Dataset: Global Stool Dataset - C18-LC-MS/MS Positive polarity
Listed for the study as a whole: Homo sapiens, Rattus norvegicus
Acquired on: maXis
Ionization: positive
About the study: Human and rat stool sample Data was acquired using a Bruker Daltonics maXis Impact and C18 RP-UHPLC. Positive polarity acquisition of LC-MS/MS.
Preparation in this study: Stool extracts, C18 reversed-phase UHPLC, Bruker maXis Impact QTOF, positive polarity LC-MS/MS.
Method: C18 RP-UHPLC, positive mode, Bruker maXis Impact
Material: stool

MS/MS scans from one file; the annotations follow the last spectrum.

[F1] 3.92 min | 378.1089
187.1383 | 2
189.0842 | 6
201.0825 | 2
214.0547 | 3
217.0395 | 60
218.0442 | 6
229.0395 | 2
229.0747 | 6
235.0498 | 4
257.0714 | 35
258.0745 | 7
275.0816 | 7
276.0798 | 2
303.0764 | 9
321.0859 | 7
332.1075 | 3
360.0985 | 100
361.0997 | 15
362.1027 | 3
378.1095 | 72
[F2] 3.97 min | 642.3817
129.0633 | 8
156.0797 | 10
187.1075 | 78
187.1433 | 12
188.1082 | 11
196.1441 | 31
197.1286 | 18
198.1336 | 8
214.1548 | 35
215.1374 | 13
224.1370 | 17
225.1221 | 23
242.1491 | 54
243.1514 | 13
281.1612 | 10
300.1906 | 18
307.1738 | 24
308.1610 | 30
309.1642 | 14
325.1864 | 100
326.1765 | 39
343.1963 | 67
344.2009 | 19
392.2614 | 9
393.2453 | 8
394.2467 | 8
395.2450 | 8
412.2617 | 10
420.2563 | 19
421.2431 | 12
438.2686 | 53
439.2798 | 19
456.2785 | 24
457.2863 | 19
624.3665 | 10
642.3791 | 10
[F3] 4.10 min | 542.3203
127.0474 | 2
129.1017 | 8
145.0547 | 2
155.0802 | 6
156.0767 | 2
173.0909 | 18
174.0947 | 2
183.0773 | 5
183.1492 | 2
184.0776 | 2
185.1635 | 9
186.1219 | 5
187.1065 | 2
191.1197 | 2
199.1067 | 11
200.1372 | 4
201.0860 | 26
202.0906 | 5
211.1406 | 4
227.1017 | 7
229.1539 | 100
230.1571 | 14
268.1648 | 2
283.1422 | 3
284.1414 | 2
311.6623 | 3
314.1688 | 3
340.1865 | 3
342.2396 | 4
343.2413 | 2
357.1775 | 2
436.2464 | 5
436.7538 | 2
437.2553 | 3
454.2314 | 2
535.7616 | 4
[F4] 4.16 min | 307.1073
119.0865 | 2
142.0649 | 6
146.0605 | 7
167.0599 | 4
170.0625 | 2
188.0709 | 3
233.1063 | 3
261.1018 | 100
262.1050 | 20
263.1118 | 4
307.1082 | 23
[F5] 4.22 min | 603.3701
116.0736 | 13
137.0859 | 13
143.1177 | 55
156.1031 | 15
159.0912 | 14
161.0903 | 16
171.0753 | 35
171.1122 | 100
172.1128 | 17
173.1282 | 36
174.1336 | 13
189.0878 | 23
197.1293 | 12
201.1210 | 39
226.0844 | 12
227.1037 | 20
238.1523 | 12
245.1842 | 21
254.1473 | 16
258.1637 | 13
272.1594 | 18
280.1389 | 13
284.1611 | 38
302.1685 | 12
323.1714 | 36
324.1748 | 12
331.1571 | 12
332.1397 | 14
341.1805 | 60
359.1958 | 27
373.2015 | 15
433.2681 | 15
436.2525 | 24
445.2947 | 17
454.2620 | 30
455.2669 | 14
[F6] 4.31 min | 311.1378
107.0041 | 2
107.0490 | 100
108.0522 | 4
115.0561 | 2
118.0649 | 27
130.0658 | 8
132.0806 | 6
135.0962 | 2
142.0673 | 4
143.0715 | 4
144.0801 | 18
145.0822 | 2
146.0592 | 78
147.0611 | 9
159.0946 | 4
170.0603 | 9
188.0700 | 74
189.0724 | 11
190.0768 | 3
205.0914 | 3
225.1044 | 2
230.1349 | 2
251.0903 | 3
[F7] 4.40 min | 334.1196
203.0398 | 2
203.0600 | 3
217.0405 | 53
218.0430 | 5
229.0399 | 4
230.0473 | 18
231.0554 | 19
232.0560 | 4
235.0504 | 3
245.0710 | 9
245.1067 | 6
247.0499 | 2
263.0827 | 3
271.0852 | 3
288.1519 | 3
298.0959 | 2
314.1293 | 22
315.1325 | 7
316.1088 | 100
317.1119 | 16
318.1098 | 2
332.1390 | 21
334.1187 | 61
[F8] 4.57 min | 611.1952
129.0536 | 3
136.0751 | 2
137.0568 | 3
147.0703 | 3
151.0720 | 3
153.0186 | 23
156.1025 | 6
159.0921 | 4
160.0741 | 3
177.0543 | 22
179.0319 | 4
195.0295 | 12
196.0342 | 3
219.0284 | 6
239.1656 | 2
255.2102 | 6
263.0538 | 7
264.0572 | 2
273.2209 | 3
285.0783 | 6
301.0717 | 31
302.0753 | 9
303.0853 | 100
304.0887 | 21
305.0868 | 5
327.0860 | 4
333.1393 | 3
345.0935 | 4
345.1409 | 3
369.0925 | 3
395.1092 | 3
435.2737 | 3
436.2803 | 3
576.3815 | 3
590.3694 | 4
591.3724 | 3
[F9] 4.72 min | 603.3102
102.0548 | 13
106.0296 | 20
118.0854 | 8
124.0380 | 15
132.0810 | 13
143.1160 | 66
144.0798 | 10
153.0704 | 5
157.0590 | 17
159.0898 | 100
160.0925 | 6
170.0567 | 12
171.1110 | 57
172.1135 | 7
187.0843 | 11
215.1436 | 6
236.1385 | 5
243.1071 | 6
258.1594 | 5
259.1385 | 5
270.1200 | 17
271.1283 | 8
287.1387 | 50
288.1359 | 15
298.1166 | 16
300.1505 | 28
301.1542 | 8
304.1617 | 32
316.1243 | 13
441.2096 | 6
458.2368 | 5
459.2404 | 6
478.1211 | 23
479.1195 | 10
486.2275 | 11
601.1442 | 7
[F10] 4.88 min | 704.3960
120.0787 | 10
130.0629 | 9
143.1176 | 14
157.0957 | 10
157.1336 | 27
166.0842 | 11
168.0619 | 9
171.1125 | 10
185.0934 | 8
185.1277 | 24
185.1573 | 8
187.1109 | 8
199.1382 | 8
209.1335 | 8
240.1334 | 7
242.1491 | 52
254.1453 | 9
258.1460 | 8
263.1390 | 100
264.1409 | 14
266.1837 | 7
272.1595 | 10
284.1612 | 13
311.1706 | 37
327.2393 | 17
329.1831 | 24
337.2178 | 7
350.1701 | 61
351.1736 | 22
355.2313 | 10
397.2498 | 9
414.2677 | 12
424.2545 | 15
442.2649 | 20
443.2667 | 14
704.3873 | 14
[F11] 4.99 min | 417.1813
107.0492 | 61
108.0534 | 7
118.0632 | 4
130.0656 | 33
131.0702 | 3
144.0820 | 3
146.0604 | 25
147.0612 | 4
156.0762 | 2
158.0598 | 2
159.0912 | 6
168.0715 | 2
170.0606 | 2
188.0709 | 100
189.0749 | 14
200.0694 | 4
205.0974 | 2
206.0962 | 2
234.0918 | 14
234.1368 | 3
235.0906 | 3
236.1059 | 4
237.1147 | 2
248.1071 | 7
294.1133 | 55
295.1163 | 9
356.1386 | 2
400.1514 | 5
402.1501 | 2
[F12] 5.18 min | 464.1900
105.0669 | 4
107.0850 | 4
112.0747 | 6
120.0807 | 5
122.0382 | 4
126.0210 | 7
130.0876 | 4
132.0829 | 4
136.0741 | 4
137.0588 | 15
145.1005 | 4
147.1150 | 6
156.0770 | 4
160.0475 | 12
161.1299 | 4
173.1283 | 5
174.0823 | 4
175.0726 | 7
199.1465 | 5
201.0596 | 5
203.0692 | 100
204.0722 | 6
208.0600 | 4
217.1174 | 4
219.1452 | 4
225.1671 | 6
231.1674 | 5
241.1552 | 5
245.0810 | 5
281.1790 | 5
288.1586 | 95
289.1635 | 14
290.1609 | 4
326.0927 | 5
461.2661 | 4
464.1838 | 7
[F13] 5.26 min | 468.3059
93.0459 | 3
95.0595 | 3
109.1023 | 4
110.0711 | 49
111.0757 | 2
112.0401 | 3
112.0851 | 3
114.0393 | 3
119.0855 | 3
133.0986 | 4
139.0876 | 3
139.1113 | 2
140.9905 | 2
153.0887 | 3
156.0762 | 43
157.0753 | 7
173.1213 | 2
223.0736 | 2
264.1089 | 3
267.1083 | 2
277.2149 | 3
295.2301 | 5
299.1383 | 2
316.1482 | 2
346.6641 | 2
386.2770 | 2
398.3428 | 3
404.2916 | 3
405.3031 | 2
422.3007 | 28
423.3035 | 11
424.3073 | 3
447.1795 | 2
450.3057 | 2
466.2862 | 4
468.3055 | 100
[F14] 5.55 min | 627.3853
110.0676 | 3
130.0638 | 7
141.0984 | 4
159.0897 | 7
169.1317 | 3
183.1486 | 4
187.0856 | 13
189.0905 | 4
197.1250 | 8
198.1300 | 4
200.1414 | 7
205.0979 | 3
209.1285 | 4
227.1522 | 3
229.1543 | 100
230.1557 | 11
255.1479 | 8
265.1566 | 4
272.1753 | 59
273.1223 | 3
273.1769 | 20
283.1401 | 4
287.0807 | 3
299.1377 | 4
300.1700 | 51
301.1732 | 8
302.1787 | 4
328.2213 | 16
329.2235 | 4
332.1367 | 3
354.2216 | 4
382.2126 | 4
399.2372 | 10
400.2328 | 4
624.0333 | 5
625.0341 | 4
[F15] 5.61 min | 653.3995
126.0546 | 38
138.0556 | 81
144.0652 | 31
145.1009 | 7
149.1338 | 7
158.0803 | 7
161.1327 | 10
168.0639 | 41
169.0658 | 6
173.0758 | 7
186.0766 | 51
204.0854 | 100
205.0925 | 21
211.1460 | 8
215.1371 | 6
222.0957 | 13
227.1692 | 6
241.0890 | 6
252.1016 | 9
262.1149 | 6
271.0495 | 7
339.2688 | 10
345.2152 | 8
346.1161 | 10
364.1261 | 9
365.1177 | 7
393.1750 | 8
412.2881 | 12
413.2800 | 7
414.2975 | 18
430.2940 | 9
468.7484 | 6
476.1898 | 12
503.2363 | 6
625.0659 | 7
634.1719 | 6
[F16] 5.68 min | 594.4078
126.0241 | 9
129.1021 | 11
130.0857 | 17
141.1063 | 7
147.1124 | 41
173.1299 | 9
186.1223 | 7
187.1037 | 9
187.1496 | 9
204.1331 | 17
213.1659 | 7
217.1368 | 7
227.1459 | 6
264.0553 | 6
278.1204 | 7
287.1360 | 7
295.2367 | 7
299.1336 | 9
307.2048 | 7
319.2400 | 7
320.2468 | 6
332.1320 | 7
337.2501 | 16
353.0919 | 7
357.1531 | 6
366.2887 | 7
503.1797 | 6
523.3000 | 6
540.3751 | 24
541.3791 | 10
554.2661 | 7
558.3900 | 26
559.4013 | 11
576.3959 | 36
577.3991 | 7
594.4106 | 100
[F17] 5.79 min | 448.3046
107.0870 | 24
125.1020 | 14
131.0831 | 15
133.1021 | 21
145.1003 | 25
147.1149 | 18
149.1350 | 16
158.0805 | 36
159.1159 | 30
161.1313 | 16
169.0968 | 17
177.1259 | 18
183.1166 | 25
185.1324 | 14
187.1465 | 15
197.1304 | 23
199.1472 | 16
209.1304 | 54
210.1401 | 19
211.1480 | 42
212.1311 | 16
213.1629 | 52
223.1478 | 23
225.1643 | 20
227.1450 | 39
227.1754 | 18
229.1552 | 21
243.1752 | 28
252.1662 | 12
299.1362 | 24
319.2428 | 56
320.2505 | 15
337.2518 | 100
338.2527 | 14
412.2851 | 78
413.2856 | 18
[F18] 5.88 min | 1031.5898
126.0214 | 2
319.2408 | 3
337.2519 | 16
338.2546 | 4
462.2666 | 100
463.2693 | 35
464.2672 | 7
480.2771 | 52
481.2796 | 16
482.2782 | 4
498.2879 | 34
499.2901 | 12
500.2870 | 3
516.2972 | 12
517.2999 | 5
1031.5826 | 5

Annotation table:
F1 (378.1089): C17H17FN3O6+; most likely C17H16FN3O6 as [M+H]+. No structure assigned. Likely class: Carboxylic acids and derivatives.
Peak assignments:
  257.0714 = C14H10FN2O2+
  275.0816 = C14H12FN2O3+
  303.0764 = C15H12FN2O4+ (loss of C2H5NO2)
  321.0859 = C15H14FN2O5+ (loss of C2H3NO)
  360.0985 = C17H15FN3O5+ (loss of H2O)
  378.1095 = precursor
Candidates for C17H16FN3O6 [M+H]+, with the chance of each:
  O=C(O)CNC(=O)CNc1cc2c(cc1F)c(=O)c(C(=O)O)cn2C1CC1 (in silico): 0.11
  something else: 0.89
F2 (642.3817): C29H52N7O9+; most likely C29H51N7O9 as [M+H]+. No structure assigned.
Peak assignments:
  156.0797 = C11H10N+
  187.1075 = C8H15N2O3+
  187.1433 = C9H19N2O2+
  196.1441 = C10H18N3O+
  197.1286 = C10H17N2O2+
  214.1548 = C10H20N3O2+
  215.1374 = C10H19N2O3+
  225.1221 = C11H17N2O3+
  242.1491 = C11H20N3O3+
  624.3665 = C29H50N7O8+ (loss of H2O)
  642.3791 = precursor
F3 (542.3203): C25H44N5O8+; most likely C25H43N5O8 as [M+H]+. No structure assigned.
Peak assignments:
  129.1017 = C6H13N2O+
  155.0802 = C7H11N2O2+
  173.0909 = C7H13N2O3+
  183.0773 = C8H11N2O3+
  185.1635 = C10H21N2O+
  186.1219 = C8H16N3O2+
  199.1067 = C9H15N2O3+
  201.0860 = C8H13N2O4+
  227.1017 = C10H15N2O4+
  229.1539 = C11H21N2O3+
  436.2464 = C22H34N3O6+
F4 (307.1073): C18H15N2O3+; most likely C18H14N2O3 as [M+H]+. No structure assigned.
Peak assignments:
  142.0649 = C10H8N+
  146.0605 = C9H8NO+
  167.0599 = C11H7N2+
  261.1018 = C17H13N2O+ (loss of CH2O2)
  307.1082 = precursor
F5 (603.3701): C27H51N6O9+; most likely C27H50N6O9 as [M+H]+. No structure assigned. Likely class: Carboxylic acids and derivatives.
Peak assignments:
  143.1177 = C7H15N2O+
  156.1031 = C8H14NO2+
  159.0912 = C10H11N2+
  171.0753 = C7H11N2O3+
  171.1122 = C8H15N2O2+
  173.1282 = C8H17N2O2+
  197.1293 = C10H17N2O2+
  226.0844 = C14H12NO2+
  245.1842 = C12H25N2O3+
  272.1594 = C12H22N3O4+
  332.1397 = C8H22N5O9+
  373.2015 = C11H29N6O8+
  436.2525 = C20H38NO9+
  445.2947 = C16H41N6O8+
F6 (311.1378): C18H19N2O3+; most likely C18H18N2O3 as [M+H]+. No structure assigned.
Peak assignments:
  107.0490 = C7H7O+
  118.0649 = C8H8N+
  130.0658 = C9H8N+
  132.0806 = C9H10N+
  144.0801 = C10H10N+
  146.0592 = C9H8NO+
  170.0603 = C11H8NO+
  188.0700 = C11H10NO2+
Candidates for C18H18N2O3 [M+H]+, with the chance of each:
  O=C(O)C(Cc1c[nH]c2ccccc12)NCc1ccc(O)cc1: 0.30
  something else: 0.70
F7 (334.1196): C16H17FN3O4+; most likely C16H16FN3O4 as [M+H]+. No structure assigned. Likely class: Quinolines and derivatives.
Peak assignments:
  229.0399 = C12H6FN2O2+
  245.1067 = C14H14FN2O+ (loss of C2H3NO3)
  316.1088 = C16H15FN3O3+ (loss of H2O)
  334.1187 = precursor
Candidates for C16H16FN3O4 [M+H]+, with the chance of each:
  O=CNCCNc1cc2c(cc1F)c(=O)c(C(=O)O)cn2C1CC1 (in silico): 0.17
  CC1COc2c(N3CC(N)C3)c(F)cc3c(=O)c(C(=O)O)cn1c23: 0.08
  something else: 0.75
F8 (611.1952): Tentative: Hesperidin (C28H34O15, [M+H]+), COc1ccc(C2CC(=O)c3c(O)cc(OC4OC(COC5OC(C)C(O)C(O)C5O)C(O)C(O)C4O)cc3O2)cc1O, or a close isomer. Could also be Neohesperidin (COc1ccc(C2CC(=O)c3c(O)cc(OC4OC(CO)C(O)C(O)C4OC4OC(C)C(O)C(O)C4O)cc3O2)cc1O). (Flavonoids).
Peak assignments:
  129.0536 = C6H9O3+
  153.0186 = C7H5O4+
  177.0543 = C10H9O3+
  179.0319 = C9H7O4+
  195.0295 = C9H7O5+
  219.0284 = C11H7O5+
  263.0538 = C13H11O6+
  285.0783 = C9H17O10+
  301.0717 = C16H13O6+
  303.0853 = C16H15O6+
  327.0860 = C18H15O6+
  345.0935 = C18H17O7+
  369.0925 = C20H17O7+
F9 (603.3102): C29H43N6O8+; most likely C29H42N6O8 as [M+H]+. No structure assigned. Likely class: Polypeptides.
Peak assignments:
  102.0548 = C4H8NO2+
  106.0296 = C6H4NO+
  118.0854 = C5H12NO2+
  124.0380 = C6H6NO2+
  132.0810 = C9H10N+
  144.0798 = C10H10N+
  153.0704 = C12H9+
  159.0898 = C10H11N2+
  215.1436 = C15H19O+
  236.1385 = C12H18N3O2+
  258.1594 = C15H20N3O+
  259.1385 = C10H19N4O4+
  287.1387 = C16H19N2O3+
  316.1243 = C11H18N5O6+
  458.2368 = C23H32N5O5+
F10 (704.3960): C34H54N7O9+; most likely C34H53N7O9 as [M+H]+. No structure assigned. Likely class: Polypeptides.
Peak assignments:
  120.0787 = C8H10N+
  143.1176 = C7H15N2O+
  157.0957 = C7H13N2O2+
  157.1336 = C8H17N2O+
  171.1125 = C8H15N2O2+
  185.1277 = C9H17N2O2+
  187.1109 = C13H15O+
  240.1334 = C11H18N3O3+
  242.1491 = C11H20N3O3+
  254.1453 = C7H20N5O5+
  263.1390 = C14H19N2O3+
  704.3873 = precursor
F11 (417.1813): C25H25N2O4+; most likely C25H24N2O4 as [M+H]+. No structure assigned.
Peak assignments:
  107.0492 = C7H7O+
  130.0656 = C9H8N+
  146.0604 = C9H8NO+
  159.0912 = C10H11N2+
  188.0709 = C11H10NO2+
  200.0694 = C12H10NO2+
  234.0918 = C16H12NO+
  236.1059 = C16H14NO+
  248.1071 = C17H14NO+
  294.1133 = C18H16NO3+
  400.1514 = C25H22NO4+ (loss of NH3)
F12 (464.1900): C23H30NO9+; most likely C23H29NO9 as [M+H]+. No structure assigned. Likely class: Organooxygen compounds.
Peak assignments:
  107.0850 = C8H11+
  112.0747 = C6H10NO+
  120.0807 = C8H10N+
  137.0588 = C8H9O2+
  145.1005 = C11H13+
  147.1150 = C11H15+
  199.1465 = C15H19+
  201.0596 = C5H13O8+
  203.0692 = C12H11O3+
  245.0810 = C14H13O4+
  288.1586 = C17H22NO3+
Candidates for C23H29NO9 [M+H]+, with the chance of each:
  COc1cc(C=CC=CC(=O)N2CCCCC2)ccc1OC1OC(C(=O)O)C(O)C(O)C1O (in silico): 0.21
  COc1ccc(C=CC=CC(=O)N2CCCCC2)cc1OC1OC(C(=O)O)C(O)C(O)C1O (in silico): 0.03
  something else: 0.76
F13 (468.3059): C24H42N3O6+; most likely C24H41N3O6 as [M+H]+. No structure assigned.
Peak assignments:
  93.0459 = C5H5N2+
  95.0595 = C5H7N2+
  109.1023 = C8H13+
  110.0711 = C5H8N3+
  112.0401 = C5H6NO2+
  112.0851 = C5H10N3+
  119.0855 = C9H11+
  139.0876 = C7H11N2O+
  139.1113 = C9H15O+
  156.0762 = C6H10N3O2+
  157.0753 = C10H9N2+
  223.0736 = C15H11O2+
  277.2149 = C18H29O2+
  316.1482 = C13H22N3O6+
  386.2770 = C23H36N3O2+ (loss of CH6O4)
  404.2916 = C23H38N3O3+ (loss of CH2O2 + H2O)
  422.3007 = C23H40N3O4+ (loss of CH2O2)
  468.3055 = precursor
F14 (627.3853): C33H51N6O6+; most likely C33H50N6O6 as [M+H]+. No structure assigned. Likely class: Polypeptides.
Peak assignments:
  130.0638 = C9H8N+
  159.0897 = C10H11N2+
  183.1486 = C10H19N2O+
  187.0856 = C11H11N2O+
  197.1250 = C5H17N4O4+
  200.1414 = C14H18N+
  229.1543 = C11H21N2O3+
  255.1479 = C16H19N2O+
  272.1753 = C16H22N3O+
  283.1401 = C12H19N4O4+
  300.1700 = C17H22N3O2+
  302.1787 = C12H24N5O4+
  382.2126 = C22H28N3O3+
F15 (653.3995): C34H57N2O10+; most likely C34H56N2O10 as [M+H]+. No structure assigned. Likely class: Steroids and steroid derivatives.
Peak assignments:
  126.0546 = C6H8NO2+
  138.0556 = C7H8NO2+
  144.0652 = C6H10NO3+
  145.1009 = C11H13+
  158.0803 = C7H12NO3+
  161.1327 = C12H17+
  168.0639 = C8H10NO3+
  186.0766 = C8H12NO4+
  204.0854 = C8H14NO5+
  211.1460 = C16H19+
  215.1371 = C10H19N2O3+
  222.0957 = C8H16NO6+
  241.0890 = C8H17O8+
  252.1016 = C16H14NO2+
  339.2688 = C24H35O+
  345.2152 = C20H29N2O3+
  365.1177 = C13H21N2O10+
  393.1750 = C17H29O10+
  412.2881 = C19H42NO8+
  413.2800 = C25H37N2O3+
  414.2975 = C26H40NO3+
  430.2940 = C26H40NO4+
Candidates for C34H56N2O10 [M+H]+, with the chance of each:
  CC(=O)NC1C(OC2CC3CC(O)CCC3(C)C3CCC4(C)C(C(C)CCC(=O)NCC(=O)O)CCC4C23)OC(CO)C(O)C1O: 0.30
  CC(=O)NC1C(OC2CCC3(C)C(C2)CC(O)C2C3CCC3(C)C(C(C)CCC(=O)NCC(=O)O)CCC23)OC(CO)C(O)C1O: 0.20
  something else: 0.50
F16 (594.4078): C32H56N3O7+; most likely C32H55N3O7 as [M+H]+. No structure assigned. Likely class: Steroids and steroid derivatives.
Peak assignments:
  129.1021 = C6H13N2O+
  130.0857 = C6H12NO2+
  147.1124 = C6H15N2O2+
  186.1223 = C8H16N3O2+
  187.1496 = C14H19+
  204.1331 = C8H18N3O3+
  278.1204 = C11H20NO7+
  295.2367 = C17H31N2O2+
  307.2048 = C22H27O+
  337.2501 = C19H33N2O3+
  540.3751 = C32H50N3O4+ (loss of 3 H2O)
  558.3900 = C32H52N3O5+ (loss of 2 H2O)
  576.3959 = C32H54N3O6+ (loss of H2O)
  594.4106 = precursor
Candidates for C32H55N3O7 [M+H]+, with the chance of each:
  CC(CCC(=O)NCC(=O)NC(CCCCN)C(=O)O)C1CCC2C3C(O)CC4CC(O)CCC4(C)C3CC(O)C12C: 0.30
  CC(CCC(=O)NCC(=O)NC(CCCCN)C(=O)O)C1CCC2C3C(O)C(O)C4CC(O)CCC4(C)C3CCC12C (in silico): 0.10
  CC(CCC(=O)NCC(=O)NCCCCC(N)C(=O)O)C1CCC2C3C(O)CC4CC(O)CCC4(C)C3CC(O)C12C: 0.04
  something else: 0.56
F17 (448.3046): Composition C26H42NO5+; not identified further. Likely class: Steroids and steroid derivatives.
Peak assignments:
  107.0870 = C8H11+
  133.1021 = C10H13+
  145.1003 = C11H13+
  147.1149 = C11H15+
  158.0805 = C7H12NO3+
  159.1159 = C12H15+
  161.1313 = C12H17+
  177.1259 = C12H17O+
  183.1166 = C14H15+
  185.1324 = C14H17+
  187.1465 = C14H19+
  197.1304 = C15H17+
  199.1472 = C15H19+
  209.1304 = C16H17+
  211.1480 = C16H19+
  213.1629 = C16H21+
  223.1478 = C17H19+
  225.1643 = C17H21+
  243.1752 = C17H23O+
  319.2428 = C24H31+
  337.2518 = C24H33O+
  412.2851 = C26H38NO3+ (loss of 2 H2O)
F18 (1031.5898): Composition C52H91N2O14S2+; not identified further. Likely class: Steroids and steroid derivatives.
